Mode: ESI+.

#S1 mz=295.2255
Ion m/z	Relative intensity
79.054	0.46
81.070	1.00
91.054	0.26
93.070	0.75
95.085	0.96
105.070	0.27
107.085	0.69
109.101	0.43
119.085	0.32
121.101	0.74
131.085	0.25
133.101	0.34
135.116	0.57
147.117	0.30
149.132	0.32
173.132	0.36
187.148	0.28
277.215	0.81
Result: Composition C18H31O3+; not identified further. (p = 1.00). RT = 252 s.
Peak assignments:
  79.054 = C6H7+
  81.070 = C6H9+
  91.054 = C7H7+
  93.070 = C7H9+
  95.085 = C7H11+
  105.070 = C8H9+
  107.085 = C8H11+
  109.101 = C8H13+
  119.085 = C9H11+
  121.101 = C9H13+
  131.085 = C10H11+
  133.101 = C10H13+
  135.116 = C10H15+
  147.117 = C11H15+
  149.132 = C11H17+
  277.215 = C18H29O2+

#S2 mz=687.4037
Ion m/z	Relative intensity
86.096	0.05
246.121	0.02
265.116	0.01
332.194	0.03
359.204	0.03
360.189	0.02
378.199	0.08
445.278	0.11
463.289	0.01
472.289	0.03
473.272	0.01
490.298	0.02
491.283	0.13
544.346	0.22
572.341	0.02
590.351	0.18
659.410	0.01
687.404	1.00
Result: C33H56N6NaO8+; most likely C33H56N6O8 as [M+Na]+. No structure assigned. (p = 0.99). RT = 194 s.
Peak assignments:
  86.096 = C5H12N+
  246.121 = C11H17N3NaO2+
  265.116 = C11H18N2NaO4+
  332.194 = C16H27N3NaO3+
  360.189 = C17H27N3NaO4+
  378.199 = C17H29N3NaO5+
  490.298 = C23H41N5NaO5+
  544.346 = C27H47N5NaO5+
  590.351 = C28H49N5NaO7+
  659.410 = C32H56N6NaO7+
  687.404 = precursor

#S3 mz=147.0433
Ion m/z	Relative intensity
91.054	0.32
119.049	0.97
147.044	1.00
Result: Composition C9H7O2+; not identified further. (p = 1.00). RT = 188 s.
Peak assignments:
  91.054 = C7H7+
  119.049 = C8H7O+
  147.044 = precursor

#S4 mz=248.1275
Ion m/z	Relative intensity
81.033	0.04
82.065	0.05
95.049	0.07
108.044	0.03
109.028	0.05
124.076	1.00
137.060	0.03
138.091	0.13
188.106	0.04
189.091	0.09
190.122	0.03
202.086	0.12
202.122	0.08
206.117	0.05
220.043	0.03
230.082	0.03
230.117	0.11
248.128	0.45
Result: Composition C14H18NO3+; not identified further. (p = 1.00). RT = 195 s.
Peak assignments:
  82.065 = C5H8N+
  95.049 = C6H7O+
  109.028 = C6H5O2+
  124.076 = C7H10NO+
  138.091 = C8H12NO+
  188.106 = C12H14NO+
  189.091 = C12H13O2+
  202.086 = C12H12NO2+
  202.122 = C13H16NO+
  206.117 = C12H16NO2+
  230.117 = C14H16NO2+
  248.128 = precursor

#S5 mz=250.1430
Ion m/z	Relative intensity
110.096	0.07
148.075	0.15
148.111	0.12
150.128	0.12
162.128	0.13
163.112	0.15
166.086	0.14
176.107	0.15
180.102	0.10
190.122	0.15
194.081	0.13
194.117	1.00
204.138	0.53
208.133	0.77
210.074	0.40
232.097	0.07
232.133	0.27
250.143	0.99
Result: Composition C14H20NO3+; not identified further. (p = 0.99). RT = 229 s.
Peak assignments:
  110.096 = C7H12N+
  148.075 = C9H10NO+
  148.111 = C10H14N+
  150.128 = C10H16N+
  162.128 = C11H16N+
  163.112 = C11H15O+
  166.086 = C9H12NO2+
  176.107 = C11H14NO+
  180.102 = C10H14NO2+
  190.122 = C12H16NO+
  194.081 = C10H12NO3+
  194.117 = C11H16NO2+
  204.138 = C13H18NO+
  208.133 = C12H18NO2+
  232.133 = C14H18NO2+
  250.143 = precursor

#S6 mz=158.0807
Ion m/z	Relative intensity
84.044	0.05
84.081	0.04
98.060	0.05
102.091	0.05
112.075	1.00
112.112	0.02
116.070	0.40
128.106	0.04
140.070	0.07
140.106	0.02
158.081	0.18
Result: C7H11NO3, seen as [M+H]+; assigned to N-acetylproline, CC(=O)N1CCCC1C(=O)O. Class: Carboxylic acids and derivatives. (p = 0.91). RT = 254 s.
Structure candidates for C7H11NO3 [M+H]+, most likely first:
  N-acetylproline, CC(=O)N1CCCC1C(=O)O (0.91)
  not listed (0.09)
Peak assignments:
  84.044 = C4H6NO+
  98.060 = C5H8NO+
  102.091 = C5H12NO+
  112.075 = C6H10NO+
  116.070 = C5H10NO2+
  140.070 = C7H10NO2+
  158.081 = precursor

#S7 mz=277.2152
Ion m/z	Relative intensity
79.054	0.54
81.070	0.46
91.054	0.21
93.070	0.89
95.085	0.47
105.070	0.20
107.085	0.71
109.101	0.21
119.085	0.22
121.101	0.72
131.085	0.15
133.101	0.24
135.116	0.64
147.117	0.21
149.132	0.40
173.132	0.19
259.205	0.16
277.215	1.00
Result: Composition C18H29O2+; not identified further. (p = 1.00) Possibly an in-source product of S1. RT = 252 s.
Peak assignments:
  79.054 = C6H7+
  81.070 = C6H9+
  91.054 = C7H7+
  93.070 = C7H9+
  95.085 = C7H11+
  105.070 = C8H9+
  107.085 = C8H11+
  109.101 = C8H13+
  119.085 = C9H11+
  121.101 = C9H13+
  131.085 = C10H11+
  133.101 = C10H13+
  135.116 = C10H15+
  147.117 = C11H15+
  149.132 = C11H17+
  173.132 = C13H17+
  259.205 = C18H27O+
  277.215 = precursor

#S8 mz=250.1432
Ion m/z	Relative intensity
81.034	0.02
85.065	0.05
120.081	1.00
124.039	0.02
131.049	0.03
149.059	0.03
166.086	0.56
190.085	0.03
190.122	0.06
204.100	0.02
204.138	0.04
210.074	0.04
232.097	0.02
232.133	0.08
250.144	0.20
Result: Composition C14H20NO3+; not identified further. Class: Carboxylic acids and derivatives. (p = 1.00). RT = 192 s.
Peak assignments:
  85.065 = C5H9O+
  120.081 = C8H10N+
  166.086 = C9H12NO2+
  190.122 = C12H16NO+
  204.138 = C13H18NO+
  232.133 = C14H18NO2+
  250.144 = precursor

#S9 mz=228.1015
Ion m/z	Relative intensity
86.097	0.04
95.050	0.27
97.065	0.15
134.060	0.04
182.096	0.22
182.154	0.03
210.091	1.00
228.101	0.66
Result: C14H14NO2+; most likely C14H13NO2 as [M+H]+. No structure assigned. (p = 0.85). RT = 201 s.
Peak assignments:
  97.065 = C6H9O+
  182.096 = C13H12N+
  210.091 = C14H12NO+
  228.101 = precursor

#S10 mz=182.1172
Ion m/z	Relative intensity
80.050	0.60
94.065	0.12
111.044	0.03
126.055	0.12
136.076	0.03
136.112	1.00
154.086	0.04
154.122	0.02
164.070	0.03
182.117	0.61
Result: Composition C10H16NO2+; not identified further. Class: Carboxylic acids and derivatives. Possibly formed in the source. (p = 1.00). RT = 204 s.
Peak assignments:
  80.050 = C5H6N+
  94.065 = C6H8N+
  126.055 = C6H8NO2+
  136.112 = C9H14N+
  182.117 = precursor

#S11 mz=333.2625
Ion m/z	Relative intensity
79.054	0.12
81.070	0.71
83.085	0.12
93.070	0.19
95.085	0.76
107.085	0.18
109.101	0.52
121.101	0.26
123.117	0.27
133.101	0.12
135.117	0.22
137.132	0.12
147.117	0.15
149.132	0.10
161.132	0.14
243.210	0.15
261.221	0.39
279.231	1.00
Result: C18H37O5+; most likely C18H36O5 as [M+H]+. No structure assigned. Class: Fatty Acyls. (p = 1.00). RT = 207 s.
Peak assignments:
  79.054 = C6H7+
  81.070 = C6H9+
  83.085 = C6H11+
  93.070 = C7H9+
  95.085 = C7H11+
  107.085 = C8H11+
  109.101 = C8H13+
  121.101 = C9H13+
  123.117 = C9H15+
  133.101 = C10H13+
  135.117 = C10H15+
  137.132 = C10H17+
  147.117 = C11H15+
  149.132 = C11H17+
  161.132 = C12H17+
  243.210 = C18H27+
  261.221 = C18H29O+
  279.231 = C18H31O2+

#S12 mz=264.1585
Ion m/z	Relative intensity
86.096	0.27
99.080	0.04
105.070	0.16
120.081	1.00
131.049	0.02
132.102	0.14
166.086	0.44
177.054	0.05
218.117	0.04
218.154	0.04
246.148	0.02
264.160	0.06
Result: C15H22NO3+; most likely C15H21NO3 as [M+H]+. No structure assigned. Class: Carboxylic acids and derivatives. (p = 1.00). RT = 212 s.
Structure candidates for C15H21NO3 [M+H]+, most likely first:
  Phe-C6:0, CCCCCC(=O)NC(Cc1ccccc1)C(=O)O (0.30)
  2-(4-methylpentanoylamino)-3-phenylpropanoic acid, CC(C)CCC(=O)NC(Cc1ccccc1)C(=O)O (0.04)
  not listed (0.66)
Peak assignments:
  86.096 = C5H12N+
  99.080 = C6H11O+
  105.070 = C8H9+
  120.081 = C8H10N+
  132.102 = C6H14NO2+
  166.086 = C9H12NO2+
  177.054 = C10H9O3+
  264.160 = precursor

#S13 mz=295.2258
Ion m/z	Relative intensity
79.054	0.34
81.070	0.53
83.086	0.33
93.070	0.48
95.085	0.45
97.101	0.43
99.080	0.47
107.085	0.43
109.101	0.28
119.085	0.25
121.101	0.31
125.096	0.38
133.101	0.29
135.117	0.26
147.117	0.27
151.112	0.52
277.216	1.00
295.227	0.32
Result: Composition C18H31O3+; not identified further. (p = 1.00). RT = 209 s.
Peak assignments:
  79.054 = C6H7+
  81.070 = C6H9+
  83.086 = C6H11+
  93.070 = C7H9+
  95.085 = C7H11+
  97.101 = C7H13+
  99.080 = C6H11O+
  107.085 = C8H11+
  109.101 = C8H13+
  119.085 = C9H11+
  121.101 = C9H13+
  125.096 = C8H13O+
  133.101 = C10H13+
  135.117 = C10H15+
  147.117 = C11H15+
  151.112 = C10H15O+
  277.216 = C18H29O2+
  295.227 = precursor

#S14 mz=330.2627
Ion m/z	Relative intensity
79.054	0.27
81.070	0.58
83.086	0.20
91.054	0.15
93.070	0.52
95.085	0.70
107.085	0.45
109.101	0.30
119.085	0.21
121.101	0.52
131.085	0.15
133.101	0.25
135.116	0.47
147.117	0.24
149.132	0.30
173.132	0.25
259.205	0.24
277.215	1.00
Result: C18H36NO4+; most likely C18H32O4 as [M+NH4]+. No structure assigned. Class: Fatty Acyls. (p = 0.92). RT = 254 s.
Peak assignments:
  79.054 = C6H7+
  81.070 = C6H9+
  83.086 = C6H11+
  91.054 = C7H7+
  93.070 = C7H9+
  95.085 = C7H11+
  107.085 = C8H11+
  109.101 = C8H13+
  119.085 = C9H11+
  121.101 = C9H13+
  131.085 = C10H11+
  133.101 = C10H13+
  135.116 = C10H15+
  147.117 = C11H15+
  149.132 = C11H17+
  173.132 = C13H17+
  259.205 = C18H27O+
  277.215 = C18H29O2+

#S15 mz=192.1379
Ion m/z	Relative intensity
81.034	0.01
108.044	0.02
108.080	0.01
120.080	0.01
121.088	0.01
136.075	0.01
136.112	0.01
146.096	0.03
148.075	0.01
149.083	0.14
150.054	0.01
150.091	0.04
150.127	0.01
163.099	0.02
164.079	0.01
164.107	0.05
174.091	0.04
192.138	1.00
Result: Composition C12H18NO+; not identified further. (p = 1.00). RT = 205 s.
Peak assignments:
  81.034 = C5H5O+
  108.044 = C6H6NO+
  108.080 = C7H10N+
  120.080 = C8H10N+
  136.075 = C8H10NO+
  136.112 = C9H14N+
  146.096 = C10H12N+
  148.075 = C9H10NO+
  149.083 = C9H11NO+•
  150.091 = C9H12NO+
  150.127 = C10H16N+
  163.099 = C10H13NO+•
  164.107 = C10H14NO+
  192.138 = precursor

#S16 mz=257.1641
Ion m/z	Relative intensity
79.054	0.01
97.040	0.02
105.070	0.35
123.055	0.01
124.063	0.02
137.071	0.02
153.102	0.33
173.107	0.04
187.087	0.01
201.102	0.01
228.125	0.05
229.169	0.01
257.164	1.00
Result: C16H21N2O+; most likely C16H20N2O as [M+H]+. No structure assigned. (p = 0.84). RT = 253 s.
Peak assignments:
  97.040 = C4H5N2O+
  105.070 = C8H9+
  137.071 = C7H9N2O+
  153.102 = C8H13N2O+
  173.107 = C11H13N2+
  228.125 = C14H16N2O+•
  257.164 = precursor

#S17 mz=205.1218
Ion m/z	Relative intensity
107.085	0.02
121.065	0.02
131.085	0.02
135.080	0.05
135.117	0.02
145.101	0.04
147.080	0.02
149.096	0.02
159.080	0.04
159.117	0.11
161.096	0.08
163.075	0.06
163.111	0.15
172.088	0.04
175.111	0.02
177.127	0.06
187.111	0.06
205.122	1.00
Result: Composition C13H17O2+; not identified further. (p = 1.00). RT = 235 s.
Peak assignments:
  107.085 = C8H11+
  121.065 = C8H9O+
  131.085 = C10H11+
  135.080 = C9H11O+
  135.117 = C10H15+
  145.101 = C11H13+
  147.080 = C10H11O+
  149.096 = C10H13O+
  159.080 = C11H11O+
  159.117 = C12H15+
  161.096 = C11H13O+
  163.075 = C10H11O2+
  163.111 = C11H15O+
  172.088 = C12H12O+•
  175.111 = C12H15O+
  177.127 = C12H17O+
  187.111 = C13H15O+
  205.122 = precursor

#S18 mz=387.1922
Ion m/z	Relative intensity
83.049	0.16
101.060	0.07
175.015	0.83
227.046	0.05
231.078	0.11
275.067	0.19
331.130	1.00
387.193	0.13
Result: Unknown. RT = 263 s

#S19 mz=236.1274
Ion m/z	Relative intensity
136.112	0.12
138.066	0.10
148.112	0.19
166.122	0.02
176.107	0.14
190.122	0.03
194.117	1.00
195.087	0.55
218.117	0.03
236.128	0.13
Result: C13H18NO3+; most likely C13H17NO3 as [M+H]+. No structure assigned. (p = 0.97). RT = 202 s.
Peak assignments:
  136.112 = C9H14N+
  148.112 = C10H14N+
  176.107 = C11H14NO+
  194.117 = C11H16NO2+
  236.128 = precursor

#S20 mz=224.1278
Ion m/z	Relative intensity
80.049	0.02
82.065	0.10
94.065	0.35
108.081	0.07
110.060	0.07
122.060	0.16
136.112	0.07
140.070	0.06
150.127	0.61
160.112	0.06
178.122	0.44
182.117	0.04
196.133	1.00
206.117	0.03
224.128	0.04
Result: Composition C12H18NO3+; not identified further. Class: Carboxylic acids and derivatives. (p = 1.00). RT = 213 s.
Peak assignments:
  82.065 = C5H8N+
  94.065 = C6H8N+
  108.081 = C7H10N+
  110.060 = C6H8NO+
  122.060 = C7H8NO+
  136.112 = C9H14N+
  140.070 = C7H10NO2+
  150.127 = C10H16N+
  160.112 = C11H14N+
  178.122 = C11H16NO+
  182.117 = C10H16NO2+
  196.133 = C11H18NO2+
  224.128 = precursor

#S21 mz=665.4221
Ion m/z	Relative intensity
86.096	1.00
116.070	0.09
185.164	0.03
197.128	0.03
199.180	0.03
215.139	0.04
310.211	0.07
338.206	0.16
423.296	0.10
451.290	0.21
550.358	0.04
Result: C33H57N6O8+; most likely C33H56N6O8 as [M+H]+. No structure assigned. Class: Polypeptides. (p = 0.97). RT = 194 s.
Peak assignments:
  86.096 = C5H12N+
  116.070 = C5H10NO2+
  215.139 = C10H19N2O3+
  310.211 = C16H28N3O3+
  338.206 = C17H28N3O4+
  451.290 = C23H39N4O5+
  550.358 = C28H48N5O6+

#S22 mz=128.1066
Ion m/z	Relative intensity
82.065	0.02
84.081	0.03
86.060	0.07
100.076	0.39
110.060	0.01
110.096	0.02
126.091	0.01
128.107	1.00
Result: Composition C7H14NO+; not identified further. (p = 1.00). RT = 267 s.
Peak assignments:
  82.065 = C5H8N+
  84.081 = C5H10N+
  86.060 = C4H8NO+
  100.076 = C5H10NO+
  110.096 = C7H12N+
  128.107 = precursor

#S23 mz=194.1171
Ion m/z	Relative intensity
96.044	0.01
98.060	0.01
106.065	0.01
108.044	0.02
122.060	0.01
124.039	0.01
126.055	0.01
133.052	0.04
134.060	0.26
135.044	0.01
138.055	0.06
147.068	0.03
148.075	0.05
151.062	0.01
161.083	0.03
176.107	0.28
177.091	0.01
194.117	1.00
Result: C11H16NO2+; most likely C11H15NO2 as [M+H]+. No structure assigned. (p = 0.95). RT = 222 s.
Peak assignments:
  108.044 = C6H6NO+
  122.060 = C7H8NO+
  126.055 = C6H8NO2+
  133.052 = C8H7NO+•
  134.060 = C8H8NO+
  135.044 = C8H7O2+
  138.055 = C7H8NO2+
  147.068 = C9H9NO+•
  148.075 = C9H10NO+
  176.107 = C11H14NO+
  194.117 = precursor

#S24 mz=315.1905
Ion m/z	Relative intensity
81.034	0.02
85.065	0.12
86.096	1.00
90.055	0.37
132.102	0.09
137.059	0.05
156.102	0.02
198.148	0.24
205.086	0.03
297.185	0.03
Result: C15H27N2O5+; most likely C15H26N2O5 as [M+H]+. No structure assigned. Class: Carboxylic acids and derivatives. (p = 0.97). RT = 211 s.
Peak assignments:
  85.065 = C5H9O+
  86.096 = C5H12N+
  90.055 = C3H8NO2+
  132.102 = C6H14NO2+
  137.059 = C8H9O2+
  198.148 = C11H20NO2+

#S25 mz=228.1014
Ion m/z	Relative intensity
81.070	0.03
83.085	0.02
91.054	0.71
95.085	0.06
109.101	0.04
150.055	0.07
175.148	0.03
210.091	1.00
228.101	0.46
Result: C14H14NO2+; most likely C14H13NO2 as [M+H]+. No structure assigned. (p = 0.94). RT = 224 s.
Peak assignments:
  91.054 = C7H7+
  150.055 = C8H8NO2+
  210.091 = C14H12NO+
  228.101 = precursor

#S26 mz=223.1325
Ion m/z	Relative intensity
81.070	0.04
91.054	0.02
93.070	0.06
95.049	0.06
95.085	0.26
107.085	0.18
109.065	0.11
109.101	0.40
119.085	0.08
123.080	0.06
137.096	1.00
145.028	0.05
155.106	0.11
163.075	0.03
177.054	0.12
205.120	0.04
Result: Composition C13H19O3+; not identified further. (p = 1.00). RT = 215 s.
Peak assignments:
  93.070 = C7H9+
  95.049 = C6H7O+
  95.085 = C7H11+
  107.085 = C8H11+
  109.065 = C7H9O+
  109.101 = C8H13+
  119.085 = C9H11+
  123.080 = C8H11O+
  137.096 = C9H13O+
  155.106 = C9H15O2+

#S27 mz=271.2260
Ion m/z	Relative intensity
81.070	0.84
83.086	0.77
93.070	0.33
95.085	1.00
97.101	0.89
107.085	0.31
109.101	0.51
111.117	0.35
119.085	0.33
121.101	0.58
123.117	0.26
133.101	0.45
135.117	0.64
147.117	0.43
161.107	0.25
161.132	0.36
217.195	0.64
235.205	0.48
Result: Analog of 12-Hydroxy lauric acid (O=C(O)CCCCCCCCCCCO); mass difference +54.0470, +C4H6. (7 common, 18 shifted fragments) That gives C16H30O3 ([M+H]+). Treat the relationship as a lead only. RT = 216 s.
Peak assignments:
  81.070 = C6H9+
  83.086 = C6H11+
  93.070 = C7H9+
  95.085 = C7H11+
  97.101 = C7H13+
  107.085 = C8H11+
  109.101 = C8H13+
  111.117 = C8H15+
  121.101 = C9H13+
  123.117 = C9H15+
  133.101 = C10H13+
  135.117 = C10H15+
  147.117 = C11H15+
  217.195 = C16H25+
  235.205 = C16H27O+

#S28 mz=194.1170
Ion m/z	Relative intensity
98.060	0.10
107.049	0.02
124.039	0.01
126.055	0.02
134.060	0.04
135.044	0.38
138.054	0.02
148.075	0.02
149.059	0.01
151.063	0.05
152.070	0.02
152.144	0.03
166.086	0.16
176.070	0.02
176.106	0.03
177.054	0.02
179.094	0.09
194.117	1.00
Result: Composition C11H16NO2+; not identified further. (p = 1.00). RT = 257 s.
Structure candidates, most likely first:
  Ethyl 4-(dimethylamino)benzoate, CCOC(=O)c1ccc(N(C)C)cc1 as [M+H]+ (0.23)
  2-ethoxy-4-[1-hydroxy-2-(methylamino)ethyl]phenol, CCOc1cc(C(O)CNC)ccc1O as [M+H-H2O]+ (0.07)
  not listed (0.70)
Peak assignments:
  98.060 = C5H8NO+
  107.049 = C7H7O+
  126.055 = C6H8NO2+
  134.060 = C8H8NO+
  135.044 = C8H7O2+
  138.054 = C7H8NO2+
  148.075 = C9H10NO+
  151.063 = C8H9NO2+•
  152.070 = C8H10NO2+
  166.086 = C9H12NO2+
  176.106 = C11H14NO+
  179.094 = C10H13NO2+•
  194.117 = precursor

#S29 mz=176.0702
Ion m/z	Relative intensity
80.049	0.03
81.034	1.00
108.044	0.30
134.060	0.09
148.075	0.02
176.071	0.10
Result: Composition C10H10NO2+; not identified further. (p = 1.00). RT = 204 s.
Peak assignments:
  81.034 = C5H5O+
  108.044 = C6H6NO+
  134.060 = C8H8NO+
  176.071 = precursor

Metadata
Mass spectrometer: Q Exactive
Study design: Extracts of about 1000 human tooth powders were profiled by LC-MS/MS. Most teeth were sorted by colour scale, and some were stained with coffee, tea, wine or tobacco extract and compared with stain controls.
Sample metadata: run type: standard; extract: methanol-water (1:1); material: coffee stain extract; method: C18 reverse phase, ESI positive, Q Exactive
Project: phase2 1000 teeth
